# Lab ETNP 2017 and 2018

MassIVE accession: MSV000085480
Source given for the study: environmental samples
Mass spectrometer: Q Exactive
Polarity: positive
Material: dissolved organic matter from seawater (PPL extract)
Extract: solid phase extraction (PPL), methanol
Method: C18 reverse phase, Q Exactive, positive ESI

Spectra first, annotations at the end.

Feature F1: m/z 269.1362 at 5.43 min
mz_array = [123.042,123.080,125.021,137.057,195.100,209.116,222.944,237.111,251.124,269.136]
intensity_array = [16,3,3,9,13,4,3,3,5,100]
ann = ["C5H8NaO2+","C8H11O+","C4H6NaO3+","C6H10NaO2+","C9H16NaO3+","","","C11H18NaO4+","","precursor"]
Feature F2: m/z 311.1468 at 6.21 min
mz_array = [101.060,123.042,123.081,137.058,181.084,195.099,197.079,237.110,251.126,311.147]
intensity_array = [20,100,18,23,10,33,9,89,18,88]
ann = ["C5H9O2+","C5H8NaO2+","C8H11O+","C6H10NaO2+","C8H14NaO3+","C9H16NaO3+","C8H14NaO4+","C11H18NaO4+","C12H20NaO4+","precursor"]
Feature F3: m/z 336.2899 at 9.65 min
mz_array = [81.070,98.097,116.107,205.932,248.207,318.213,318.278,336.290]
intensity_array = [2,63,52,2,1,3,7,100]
ann = ["","C6H12N+","C6H14NO+","","","","","precursor"]

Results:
F1 (269.1362): Ion C12H22NaO5+, likely [M+Na]+ of C12H22O5; structure open.
F2 (311.1468): Ion C14H24NaO6+, likely [M+Na]+ of C14H24O6; structure open. Confidence 0.93.
F3 (336.2899): Ion C21H38NO2+, likely [M+H]+ of C21H37NO2; structure open. Confidence 0.97.
